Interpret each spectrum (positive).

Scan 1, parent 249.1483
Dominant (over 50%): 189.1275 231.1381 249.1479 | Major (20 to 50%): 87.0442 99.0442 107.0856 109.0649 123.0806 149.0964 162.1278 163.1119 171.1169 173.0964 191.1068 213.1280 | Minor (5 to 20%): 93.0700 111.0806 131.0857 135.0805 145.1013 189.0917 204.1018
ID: Ion formula C15H21O3+; adduct and structure open. Retention 137 s.
Fragment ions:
m/z 87.0442 C4H7O2+
m/z 93.0700 C7H9+
m/z 99.0442 C5H7O2+
m/z 107.0856 C8H11+
m/z 109.0649 C7H9O+
m/z 111.0806 C7H11O+
m/z 131.0857 C10H11+
m/z 145.1013 C11H13+
m/z 149.0964 C10H13O+
m/z 163.1119 C11H15O+ (loss of C4H6O2)
m/z 171.1169 C13H15+ (loss of C2H6O3)
m/z 173.0964 C12H13O+ (loss of C3H8O2)
m/z 189.0917 C12H13O2+ (loss of C3H8O)
m/z 189.1275 C13H17O+ (loss of C2H4O2)
m/z 191.1068 C12H15O2+ (loss of C3H6O)
m/z 213.1280 C15H17O+ (loss of 2 H2O)
m/z 231.1381 C15H19O2+ (loss of H2O)
m/z 249.1479 C15H21O3+ (precursor)

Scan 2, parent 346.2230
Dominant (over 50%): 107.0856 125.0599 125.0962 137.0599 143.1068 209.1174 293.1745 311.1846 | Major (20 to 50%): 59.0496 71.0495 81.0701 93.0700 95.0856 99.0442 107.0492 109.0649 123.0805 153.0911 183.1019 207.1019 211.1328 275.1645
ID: Ion C17H32NO6+, likely [M+NH4]+ of C17H28O6; structure open. Retention 138 s.
Fragment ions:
m/z 59.0496 C3H7O+
m/z 71.0495 C4H7O+
m/z 81.0701 C6H9+
m/z 93.0700 C7H9+
m/z 95.0856 C7H11+
m/z 99.0442 C5H7O2+
m/z 107.0492 C7H7O+
m/z 107.0856 C8H11+
m/z 109.0649 C7H9O+
m/z 125.0599 C7H9O2+
m/z 137.0599 C8H9O2+
m/z 143.1068 C8H15O2+
m/z 153.0911 C9H13O2+
m/z 183.1019 C10H15O3+
m/z 211.1328 C12H19O3+
m/z 275.1645 C17H23O3+ (loss of H9NO3)
m/z 293.1745 C17H25O4+ (loss of 2 H2O + NH3)
m/z 311.1846 C17H27O5+ (loss of H2O + NH3)

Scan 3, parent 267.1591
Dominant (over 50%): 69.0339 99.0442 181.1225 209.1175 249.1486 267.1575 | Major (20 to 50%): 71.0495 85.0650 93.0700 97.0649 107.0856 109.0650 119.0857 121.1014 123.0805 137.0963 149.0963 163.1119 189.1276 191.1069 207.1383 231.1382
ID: Ion formula C15H23O4+; adduct and structure open. Retention 140 s.
Fragment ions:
m/z 69.0339 C4H5O+
m/z 71.0495 C4H7O+
m/z 85.0650 C5H9O+
m/z 93.0700 C7H9+
m/z 97.0649 C6H9O+
m/z 99.0442 C5H7O2+
m/z 107.0856 C8H11+
m/z 109.0650 C7H9O+
m/z 119.0857 C9H11+
m/z 137.0963 C9H13O+
m/z 149.0963 C10H13O+
m/z 163.1119 C11H15O+
m/z 181.1225 C11H17O2+ (loss of C4H6O2)
m/z 189.1276 C13H17O+ (loss of C2H6O3)
m/z 191.1069 C12H15O2+ (loss of C3H8O2)
m/z 207.1383 C13H19O2+ (loss of C2H4O2)
m/z 209.1175 C12H17O3+ (loss of C3H6O)
m/z 231.1382 C15H19O2+ (loss of 2 H2O)
m/z 249.1486 C15H21O3+ (loss of H2O)
m/z 267.1575 C15H23O4+ (precursor)

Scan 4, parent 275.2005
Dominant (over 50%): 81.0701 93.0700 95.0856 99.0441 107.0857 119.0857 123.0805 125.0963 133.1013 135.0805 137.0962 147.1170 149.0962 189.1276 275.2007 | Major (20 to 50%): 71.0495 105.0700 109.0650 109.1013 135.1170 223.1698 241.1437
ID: Ion formula C18H27O2+; adduct and structure open. Retention 148 s.
Fragment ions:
m/z 71.0495 C4H7O+
m/z 81.0701 C6H9+
m/z 93.0700 C7H9+
m/z 95.0856 C7H11+
m/z 99.0441 C5H7O2+
m/z 105.0700 C8H9+
m/z 107.0857 C8H11+
m/z 109.0650 C7H9O+
m/z 109.1013 C8H13+
m/z 119.0857 C9H11+
m/z 133.1013 C10H13+
m/z 135.1170 C10H15+
m/z 137.0962 C9H13O+
m/z 147.1170 C11H15+
m/z 149.0962 C10H13O+
m/z 189.1276 C13H17O+ (loss of C5H10O)
m/z 223.1698 C14H23O2+ (loss of C4H4)
m/z 275.2007 C18H27O2+ (precursor)

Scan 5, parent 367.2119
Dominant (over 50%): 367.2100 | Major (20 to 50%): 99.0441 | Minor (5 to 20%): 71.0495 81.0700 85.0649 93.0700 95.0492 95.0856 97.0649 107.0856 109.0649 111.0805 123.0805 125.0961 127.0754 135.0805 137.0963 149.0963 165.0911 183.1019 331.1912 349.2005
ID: Ion formula C20H31O6+; adduct and structure open. Retention 151 s.
Fragment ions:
m/z 71.0495 C4H7O+
m/z 81.0700 C6H9+
m/z 85.0649 C5H9O+
m/z 93.0700 C7H9+
m/z 95.0492 C6H7O+
m/z 95.0856 C7H11+
m/z 97.0649 C6H9O+
m/z 99.0441 C5H7O2+
m/z 107.0856 C8H11+
m/z 109.0649 C7H9O+
m/z 111.0805 C7H11O+
m/z 127.0754 C7H11O2+
m/z 137.0963 C9H13O+
m/z 149.0963 C10H13O+
m/z 165.0911 C10H13O2+
m/z 183.1019 C10H15O3+
m/z 331.1912 C20H27O4+ (loss of 2 H2O)
m/z 349.2005 C20H29O5+ (loss of H2O)
m/z 367.2100 C20H31O6+ (precursor)

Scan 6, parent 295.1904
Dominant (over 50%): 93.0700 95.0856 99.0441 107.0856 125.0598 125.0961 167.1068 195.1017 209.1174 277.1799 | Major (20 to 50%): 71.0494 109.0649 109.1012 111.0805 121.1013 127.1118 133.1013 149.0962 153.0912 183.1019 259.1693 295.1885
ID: Ion formula C17H27O4+; adduct and structure open. Retention 152 s.
Fragment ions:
m/z 71.0494 C4H7O+
m/z 93.0700 C7H9+
m/z 95.0856 C7H11+
m/z 99.0441 C5H7O2+
m/z 107.0856 C8H11+
m/z 109.0649 C7H9O+
m/z 109.1012 C8H13+
m/z 111.0805 C7H11O+
m/z 125.0598 C7H9O2+
m/z 127.1118 C8H15O+
m/z 133.1013 C10H13+
m/z 149.0962 C10H13O+
m/z 153.0912 C9H13O2+
m/z 167.1068 C10H15O2+
m/z 183.1019 C10H15O3+
m/z 195.1017 C11H15O3+
m/z 209.1174 C12H17O3+ (loss of C5H10O)
m/z 259.1693 C17H23O2+ (loss of 2 H2O)
m/z 277.1799 C17H25O3+ (loss of H2O)
m/z 295.1885 C17H27O4+ (precursor)

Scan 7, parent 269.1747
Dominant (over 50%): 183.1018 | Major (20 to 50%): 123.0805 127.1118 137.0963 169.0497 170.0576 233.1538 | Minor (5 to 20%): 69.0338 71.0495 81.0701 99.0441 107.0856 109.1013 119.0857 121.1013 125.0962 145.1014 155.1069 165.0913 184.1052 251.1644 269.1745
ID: Ion formula C15H25O4+; adduct and structure open. Retention 153 s.
Fragment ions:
m/z 69.0338 C4H5O+
m/z 71.0495 C4H7O+
m/z 81.0701 C6H9+
m/z 99.0441 C5H7O2+
m/z 107.0856 C8H11+
m/z 109.1013 C8H13+
m/z 119.0857 C9H11+
m/z 127.1118 C8H15O+
m/z 137.0963 C9H13O+
m/z 145.1014 C11H13+
m/z 155.1069 C9H15O2+
m/z 165.0913 C10H13O2+
m/z 169.0497 C8H9O4+
m/z 170.0576 C8H10O4+•
m/z 183.1018 C10H15O3+ (loss of C5H10O)
m/z 233.1538 C15H21O2+ (loss of 2 H2O)
m/z 251.1644 C15H23O3+ (loss of H2O)
m/z 269.1745 C15H25O4+ (precursor)

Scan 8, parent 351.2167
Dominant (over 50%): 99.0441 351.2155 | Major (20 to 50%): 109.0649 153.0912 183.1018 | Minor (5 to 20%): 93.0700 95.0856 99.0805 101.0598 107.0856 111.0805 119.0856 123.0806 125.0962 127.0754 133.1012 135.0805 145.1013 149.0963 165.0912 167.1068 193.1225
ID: Ion formula C20H31O5+; adduct and structure open. Retention 154 s.
Fragment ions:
m/z 93.0700 C7H9+
m/z 95.0856 C7H11+
m/z 99.0441 C5H7O2+
m/z 99.0805 C6H11O+
m/z 101.0598 C5H9O2+
m/z 107.0856 C8H11+
m/z 109.0649 C7H9O+
m/z 111.0805 C7H11O+
m/z 119.0856 C9H11+
m/z 127.0754 C7H11O2+
m/z 133.1012 C10H13+
m/z 145.1013 C11H13+
m/z 149.0963 C10H13O+
m/z 153.0912 C9H13O2+
m/z 165.0912 C10H13O2+
m/z 167.1068 C10H15O2+
m/z 183.1018 C10H15O3+
m/z 193.1225 C12H17O2+
m/z 351.2155 C20H31O5+ (precursor)

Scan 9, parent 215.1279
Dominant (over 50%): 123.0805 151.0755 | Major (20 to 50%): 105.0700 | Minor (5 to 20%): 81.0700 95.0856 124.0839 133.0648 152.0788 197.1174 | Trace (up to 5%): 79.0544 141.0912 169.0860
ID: Ion C11H19O4+, likely [M+H]+ of C11H18O4; structure open. Likely class: Fatty Acyls. Retention 154 s.
Fragment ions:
m/z 79.0544 C6H7+
m/z 81.0700 C6H9+
m/z 95.0856 C7H11+
m/z 105.0700 C8H9+
m/z 133.0648 C9H9O+ (loss of C2H10O3)
m/z 151.0755 C9H11O2+ (loss of C2H8O2)
m/z 197.1174 C11H17O3+ (loss of H2O)
Possible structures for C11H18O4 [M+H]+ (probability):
COC(=O)CCC=CCCCC(=O)OC (in silico) 0.11
dimethyl 2-(4-methylpent-4-enyl)propanedioate, C=C(C)CCCC(C(=O)OC)C(=O)OC 0.09
dimethyl (Z)-3-methyloct-2-enedioate, COC(=O)C=C(C)CCCCC(=O)OC 0.04
not listed 0.76

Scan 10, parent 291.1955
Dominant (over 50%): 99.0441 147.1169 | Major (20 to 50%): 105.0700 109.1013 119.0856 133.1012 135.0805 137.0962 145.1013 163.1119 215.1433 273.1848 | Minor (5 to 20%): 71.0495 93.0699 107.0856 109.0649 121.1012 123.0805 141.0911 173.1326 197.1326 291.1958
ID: Ion formula C18H27O3+; adduct and structure open. Retention 155 s.
Fragment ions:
m/z 71.0495 C4H7O+
m/z 93.0699 C7H9+
m/z 99.0441 C5H7O2+
m/z 105.0700 C8H9+
m/z 107.0856 C8H11+
m/z 109.0649 C7H9O+
m/z 109.1013 C8H13+
m/z 119.0856 C9H11+
m/z 133.1012 C10H13+
m/z 137.0962 C9H13O+
m/z 141.0911 C8H13O2+
m/z 145.1013 C11H13+
m/z 147.1169 C11H15+
m/z 163.1119 C11H15O+
m/z 173.1326 C13H17+
m/z 197.1326 C15H17+ (loss of C3H10O3)
m/z 215.1433 C15H19O+ (loss of C3H8O2)
m/z 273.1848 C18H25O2+ (loss of H2O)
m/z 291.1958 C18H27O3+ (precursor)

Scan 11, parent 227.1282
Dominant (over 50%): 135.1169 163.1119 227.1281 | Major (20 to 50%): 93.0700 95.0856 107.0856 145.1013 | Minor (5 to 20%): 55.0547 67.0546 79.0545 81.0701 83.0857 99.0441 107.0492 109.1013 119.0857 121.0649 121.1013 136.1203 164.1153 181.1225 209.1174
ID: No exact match. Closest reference: Dodecanedioic acid, O=C(O)CCCCCCCCCCC(=O)O ([M+H]+ 231.1591), shifted by -4.0313 (-H4). (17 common, 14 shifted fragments) Formula C12H18O4, [M+H]+. The formula is firmer than the structure. Retention 157 s.
Fragment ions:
m/z 55.0547 C4H7+
m/z 67.0546 C5H7+
m/z 79.0545 C6H7+
m/z 81.0701 C6H9+
m/z 83.0857 C6H11+
m/z 93.0700 C7H9+
m/z 95.0856 C7H11+
m/z 107.0492 C7H7O+
m/z 107.0856 C8H11+
m/z 109.1013 C8H13+
m/z 119.0857 C9H11+
m/z 121.0649 C8H9O+
m/z 135.1169 C10H15+ (loss of C2H4O4)
m/z 145.1013 C11H13+ (loss of CH6O4)
m/z 163.1119 C11H15O+ (loss of CH2O2 + H2O)
m/z 181.1225 C11H17O2+ (loss of CH2O2)
m/z 209.1174 C12H17O3+ (loss of H2O)
m/z 227.1281 C12H19O4+ (precursor)

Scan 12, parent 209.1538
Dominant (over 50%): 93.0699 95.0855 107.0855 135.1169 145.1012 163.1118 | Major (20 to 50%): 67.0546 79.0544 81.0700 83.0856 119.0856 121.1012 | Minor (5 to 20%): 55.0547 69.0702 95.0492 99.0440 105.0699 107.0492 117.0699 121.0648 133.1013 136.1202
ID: Ion formula C13H21O2+; adduct and structure open. Retention 158 s.
Fragment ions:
m/z 55.0547 C4H7+
m/z 67.0546 C5H7+
m/z 69.0702 C5H9+
m/z 79.0544 C6H7+
m/z 81.0700 C6H9+
m/z 83.0856 C6H11+
m/z 93.0699 C7H9+
m/z 95.0492 C6H7O+
m/z 95.0855 C7H11+
m/z 99.0440 C5H7O2+
m/z 105.0699 C8H9+
m/z 107.0492 C7H7O+
m/z 107.0855 C8H11+
m/z 119.0856 C9H11+ (loss of C4H10O2)
m/z 121.0648 C8H9O+ (loss of C5H12O)
m/z 133.1013 C10H13+ (loss of C3H8O2)
m/z 135.1169 C10H15+ (loss of C3H6O2)
m/z 145.1012 C11H13+ (loss of C2H8O2)
m/z 163.1118 C11H15O+ (loss of C2H6O)

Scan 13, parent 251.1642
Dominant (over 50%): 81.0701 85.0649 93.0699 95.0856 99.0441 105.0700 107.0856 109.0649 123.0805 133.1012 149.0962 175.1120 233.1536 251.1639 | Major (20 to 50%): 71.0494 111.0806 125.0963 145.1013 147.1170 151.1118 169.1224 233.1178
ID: Ion formula C15H23O3+; adduct and structure open. Retention 160 s.
Fragment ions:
m/z 71.0494 C4H7O+
m/z 81.0701 C6H9+
m/z 85.0649 C5H9O+
m/z 93.0699 C7H9+
m/z 95.0856 C7H11+
m/z 99.0441 C5H7O2+
m/z 105.0700 C8H9+
m/z 107.0856 C8H11+
m/z 109.0649 C7H9O+
m/z 111.0806 C7H11O+
m/z 133.1012 C10H13+
m/z 145.1013 C11H13+
m/z 147.1170 C11H15+
m/z 149.0962 C10H13O+
m/z 151.1118 C10H15O+
m/z 169.1224 C10H17O2+ (loss of C5H6O)
m/z 175.1120 C12H15O+ (loss of C3H8O2)
m/z 233.1536 C15H21O2+ (loss of H2O)
m/z 251.1639 C15H23O3+ (precursor)

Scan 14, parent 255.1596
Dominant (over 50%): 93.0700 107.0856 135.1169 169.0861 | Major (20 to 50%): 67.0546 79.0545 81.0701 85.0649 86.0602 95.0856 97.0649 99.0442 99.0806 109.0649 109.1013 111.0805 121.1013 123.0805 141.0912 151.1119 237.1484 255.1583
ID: Ion formula C14H23O4+; adduct and structure open. Retention 161 s.
Fragment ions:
m/z 67.0546 C5H7+
m/z 79.0545 C6H7+
m/z 81.0701 C6H9+
m/z 85.0649 C5H9O+
m/z 93.0700 C7H9+
m/z 95.0856 C7H11+
m/z 97.0649 C6H9O+
m/z 99.0442 C5H7O2+
m/z 99.0806 C6H11O+
m/z 107.0856 C8H11+
m/z 109.0649 C7H9O+
m/z 109.1013 C8H13+
m/z 111.0805 C7H11O+
m/z 135.1169 C10H15+
m/z 141.0912 C8H13O2+
m/z 151.1119 C10H15O+
m/z 169.0861 C9H13O3+ (loss of C5H10O)
m/z 237.1484 C14H21O3+ (loss of H2O)
m/z 255.1583 C14H23O4+ (precursor)

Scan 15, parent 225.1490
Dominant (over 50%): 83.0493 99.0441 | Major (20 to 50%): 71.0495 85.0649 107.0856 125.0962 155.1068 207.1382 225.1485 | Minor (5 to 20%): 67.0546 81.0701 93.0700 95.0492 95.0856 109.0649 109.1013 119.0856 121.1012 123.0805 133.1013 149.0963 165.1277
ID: Ion formula C13H21O3+; adduct and structure open. Retention 163 s.
Fragment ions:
m/z 67.0546 C5H7+
m/z 71.0495 C4H7O+
m/z 81.0701 C6H9+
m/z 83.0493 C5H7O+
m/z 85.0649 C5H9O+
m/z 93.0700 C7H9+
m/z 95.0492 C6H7O+
m/z 95.0856 C7H11+
m/z 99.0441 C5H7O2+
m/z 107.0856 C8H11+
m/z 109.0649 C7H9O+
m/z 109.1013 C8H13+
m/z 119.0856 C9H11+
m/z 133.1013 C10H13+ (loss of C3H8O3)
m/z 149.0963 C10H13O+ (loss of C3H8O2)
m/z 155.1068 C9H15O2+ (loss of C4H6O)
m/z 165.1277 C11H17O+ (loss of C2H4O2)
m/z 207.1382 C13H19O2+ (loss of H2O)
m/z 225.1485 C13H21O3+ (precursor)

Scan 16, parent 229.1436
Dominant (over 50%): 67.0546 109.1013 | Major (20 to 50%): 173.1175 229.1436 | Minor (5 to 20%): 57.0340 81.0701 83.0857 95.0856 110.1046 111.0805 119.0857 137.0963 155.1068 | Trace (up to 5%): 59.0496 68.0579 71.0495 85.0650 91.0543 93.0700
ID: Ion formula C12H21O4+; adduct and structure open. Retention 168 s.
Fragment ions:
m/z 57.0340 C3H5O+
m/z 59.0496 C3H7O+
m/z 67.0546 C5H7+
m/z 71.0495 C4H7O+
m/z 81.0701 C6H9+
m/z 83.0857 C6H11+
m/z 93.0700 C7H9+
m/z 95.0856 C7H11+
m/z 109.1013 C8H13+
m/z 111.0805 C7H11O+
m/z 119.0857 C9H11+
m/z 137.0963 C9H13O+ (loss of C3H8O3)
m/z 155.1068 C9H15O2+ (loss of C3H6O2)
m/z 173.1175 C9H17O3+ (loss of C3H4O)
m/z 229.1436 C12H21O4+ (precursor)

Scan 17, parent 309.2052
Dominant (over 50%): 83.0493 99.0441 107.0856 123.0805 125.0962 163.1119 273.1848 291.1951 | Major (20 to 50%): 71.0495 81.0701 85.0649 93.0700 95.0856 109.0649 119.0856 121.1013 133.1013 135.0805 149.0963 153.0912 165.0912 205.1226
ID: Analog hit: FA 18:3;O2 | [M+H-H2O]+ | delta +15.9949 | +O. (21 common, 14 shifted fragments) That gives C18H29O4+. The formula is firmer than the structure. Retention 168 s.
Fragment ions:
m/z 71.0495 C4H7O+
m/z 81.0701 C6H9+
m/z 83.0493 C5H7O+
m/z 85.0649 C5H9O+
m/z 93.0700 C7H9+
m/z 95.0856 C7H11+
m/z 99.0441 C5H7O2+
m/z 107.0856 C8H11+
m/z 109.0649 C7H9O+
m/z 119.0856 C9H11+
m/z 133.1013 C10H13+
m/z 149.0963 C10H13O+
m/z 153.0912 C9H13O2+
m/z 163.1119 C11H15O+
m/z 165.0912 C10H13O2+
m/z 205.1226 C13H17O2+
m/z 291.1951 C18H27O3+ (loss of H2O)

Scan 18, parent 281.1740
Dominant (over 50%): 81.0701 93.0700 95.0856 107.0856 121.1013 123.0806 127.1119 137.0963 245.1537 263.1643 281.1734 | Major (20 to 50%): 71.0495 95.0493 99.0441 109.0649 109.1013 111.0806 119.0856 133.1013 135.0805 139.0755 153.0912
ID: Ion formula C16H25O4+; adduct and structure open. Retention 169 s.
Fragment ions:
m/z 71.0495 C4H7O+
m/z 81.0701 C6H9+
m/z 93.0700 C7H9+
m/z 95.0493 C6H7O+
m/z 95.0856 C7H11+
m/z 99.0441 C5H7O2+
m/z 107.0856 C8H11+
m/z 109.0649 C7H9O+
m/z 109.1013 C8H13+
m/z 111.0806 C7H11O+
m/z 119.0856 C9H11+
m/z 127.1119 C8H15O+
m/z 133.1013 C10H13+
m/z 137.0963 C9H13O+
m/z 139.0755 C8H11O2+
m/z 153.0912 C9H13O2+
m/z 245.1537 C16H21O2+ (loss of 2 H2O)
m/z 263.1643 C16H23O3+ (loss of H2O)
m/z 281.1734 C16H25O4+ (precursor)

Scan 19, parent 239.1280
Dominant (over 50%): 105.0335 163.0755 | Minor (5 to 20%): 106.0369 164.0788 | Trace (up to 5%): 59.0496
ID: Ion C13H19O4+, likely [M+H]+ of C13H18O4; structure open. Likely class: Benzene and substituted derivatives. Retention 170 s.
Fragment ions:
m/z 105.0335 C7H5O+
m/z 163.0755 C10H11O2+ (loss of C3H8O2)
Possible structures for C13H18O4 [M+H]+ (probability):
1-(2-hydroxypropoxy)propan-2-yl benzoate, CC(O)COCC(C)OC(=O)c1ccccc1 0.30
3-(3-hydroxypropoxy)propyl benzoate, O=C(OCCCOCCCO)c1ccccc1 0.12
2-(2-hydroxypropoxy)propyl benzoate, CC(O)COC(C)COC(=O)c1ccccc1 0.06
1-(1-hydroxypropan-2-yloxy)propan-2-yl benzoate, CC(CO)OCC(C)OC(=O)c1ccccc1 0.06
2-(1-hydroxypropan-2-yloxy)propyl benzoate, CC(CO)OC(C)COC(=O)c1ccccc1 0.03
not listed 0.43

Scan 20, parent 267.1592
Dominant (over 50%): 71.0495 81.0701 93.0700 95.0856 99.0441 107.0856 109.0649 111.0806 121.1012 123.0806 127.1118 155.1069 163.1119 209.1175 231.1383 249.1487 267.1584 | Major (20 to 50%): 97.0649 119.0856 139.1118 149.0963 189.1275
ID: Ion formula C15H23O4+; adduct and structure open. Retention 171 s.
Fragment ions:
m/z 71.0495 C4H7O+
m/z 81.0701 C6H9+
m/z 93.0700 C7H9+
m/z 95.0856 C7H11+
m/z 97.0649 C6H9O+
m/z 99.0441 C5H7O2+
m/z 107.0856 C8H11+
m/z 109.0649 C7H9O+
m/z 111.0806 C7H11O+
m/z 119.0856 C9H11+
m/z 127.1118 C8H15O+
m/z 139.1118 C9H15O+
m/z 149.0963 C10H13O+
m/z 155.1069 C9H15O2+
m/z 163.1119 C11H15O+
m/z 189.1275 C13H17O+ (loss of C2H6O3)
m/z 209.1175 C12H17O3+ (loss of C3H6O)
m/z 231.1383 C15H19O2+ (loss of 2 H2O)
m/z 249.1487 C15H21O3+ (loss of H2O)
m/z 267.1584 C15H23O4+ (precursor)

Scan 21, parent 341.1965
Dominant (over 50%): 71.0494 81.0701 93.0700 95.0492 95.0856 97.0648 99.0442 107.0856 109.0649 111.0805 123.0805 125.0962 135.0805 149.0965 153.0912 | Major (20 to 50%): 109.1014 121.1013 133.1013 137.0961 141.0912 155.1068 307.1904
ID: Ion formula C18H29O6+; adduct and structure open. Retention 173 s.
Fragment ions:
m/z 71.0494 C4H7O+
m/z 81.0701 C6H9+
m/z 93.0700 C7H9+
m/z 95.0492 C6H7O+
m/z 95.0856 C7H11+
m/z 97.0648 C6H9O+
m/z 99.0442 C5H7O2+
m/z 107.0856 C8H11+
m/z 109.0649 C7H9O+
m/z 109.1014 C8H13+
m/z 111.0805 C7H11O+
m/z 133.1013 C10H13+
m/z 137.0961 C9H13O+
m/z 141.0912 C8H13O2+
m/z 149.0965 C10H13O+
m/z 153.0912 C9H13O2+
m/z 155.1068 C9H15O2+

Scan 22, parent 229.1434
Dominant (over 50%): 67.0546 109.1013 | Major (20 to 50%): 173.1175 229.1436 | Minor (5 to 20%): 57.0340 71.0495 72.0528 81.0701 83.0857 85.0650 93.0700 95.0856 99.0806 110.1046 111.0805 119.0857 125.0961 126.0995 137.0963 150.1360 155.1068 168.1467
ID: Ion C12H21O4+, likely [M+H]+ of C12H20O4; structure open. Retention 179 s.
Fragment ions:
m/z 57.0340 C3H5O+
m/z 67.0546 C5H7+
m/z 71.0495 C4H7O+
m/z 81.0701 C6H9+
m/z 83.0857 C6H11+
m/z 85.0650 C5H9O+
m/z 93.0700 C7H9+
m/z 95.0856 C7H11+
m/z 99.0806 C6H11O+
m/z 109.1013 C8H13+
m/z 111.0805 C7H11O+
m/z 119.0857 C9H11+
m/z 137.0963 C9H13O+ (loss of C3H8O3)
m/z 155.1068 C9H15O2+ (loss of C3H6O2)
m/z 173.1175 C9H17O3+ (loss of C3H4O)
m/z 229.1436 C12H21O4+ (precursor)

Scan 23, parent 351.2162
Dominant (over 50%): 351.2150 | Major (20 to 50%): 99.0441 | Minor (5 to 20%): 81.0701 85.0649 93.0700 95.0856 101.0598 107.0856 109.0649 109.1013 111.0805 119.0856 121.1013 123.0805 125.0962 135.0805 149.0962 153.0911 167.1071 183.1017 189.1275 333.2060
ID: Ion formula C20H31O5+; adduct and structure open. Retention 179 s.
Fragment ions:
m/z 81.0701 C6H9+
m/z 85.0649 C5H9O+
m/z 93.0700 C7H9+
m/z 95.0856 C7H11+
m/z 99.0441 C5H7O2+
m/z 101.0598 C5H9O2+
m/z 107.0856 C8H11+
m/z 109.0649 C7H9O+
m/z 109.1013 C8H13+
m/z 111.0805 C7H11O+
m/z 119.0856 C9H11+
m/z 149.0962 C10H13O+
m/z 153.0911 C9H13O2+
m/z 167.1071 C10H15O2+
m/z 183.1017 C10H15O3+
m/z 189.1275 C13H17O+
m/z 333.2060 C20H29O4+ (loss of H2O)
m/z 351.2150 C20H31O5+ (precursor)

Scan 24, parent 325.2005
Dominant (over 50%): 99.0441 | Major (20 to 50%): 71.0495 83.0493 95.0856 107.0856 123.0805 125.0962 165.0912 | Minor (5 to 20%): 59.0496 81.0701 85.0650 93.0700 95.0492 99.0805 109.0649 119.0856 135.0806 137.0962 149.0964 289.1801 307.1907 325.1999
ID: Ion formula C18H29O5+; adduct and structure open. Retention 179 s.
Fragment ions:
m/z 59.0496 C3H7O+
m/z 71.0495 C4H7O+
m/z 81.0701 C6H9+
m/z 83.0493 C5H7O+
m/z 85.0650 C5H9O+
m/z 93.0700 C7H9+
m/z 95.0492 C6H7O+
m/z 95.0856 C7H11+
m/z 99.0441 C5H7O2+
m/z 99.0805 C6H11O+
m/z 107.0856 C8H11+
m/z 109.0649 C7H9O+
m/z 119.0856 C9H11+
m/z 137.0962 C9H13O+
m/z 149.0964 C10H13O+
m/z 165.0912 C10H13O2+
m/z 289.1801 C18H25O3+ (loss of 2 H2O)
m/z 307.1907 C18H27O4+ (loss of H2O)
m/z 325.1999 C18H29O5+ (precursor)

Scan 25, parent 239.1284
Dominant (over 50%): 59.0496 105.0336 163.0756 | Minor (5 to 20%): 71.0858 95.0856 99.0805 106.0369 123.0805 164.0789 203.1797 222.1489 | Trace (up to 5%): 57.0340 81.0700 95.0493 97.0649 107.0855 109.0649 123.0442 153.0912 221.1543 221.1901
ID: Ion C13H19O4+, likely [M+H]+ of C13H18O4; structure open. Retention 181 s.
Fragment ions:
m/z 57.0340 C3H5O+
m/z 59.0496 C3H7O+
m/z 71.0858 C5H11+
m/z 81.0700 C6H9+
m/z 95.0493 C6H7O+
m/z 95.0856 C7H11+
m/z 99.0805 C6H11O+
m/z 105.0336 C7H5O+
m/z 163.0756 C10H11O2+ (loss of C3H8O2)
Possible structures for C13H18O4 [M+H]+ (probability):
1-(2-hydroxypropoxy)propan-2-yl benzoate, CC(O)COCC(C)OC(=O)c1ccccc1 0.10
not listed 0.90

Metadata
Species: Homo sapiens
Acquired on: Q Exactive
Study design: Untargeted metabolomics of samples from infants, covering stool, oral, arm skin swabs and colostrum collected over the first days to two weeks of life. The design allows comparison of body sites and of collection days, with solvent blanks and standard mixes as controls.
Extract: ethanol-water (9:1)
Method: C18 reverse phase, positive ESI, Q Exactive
Material: oral cavity swab
Time: day 1
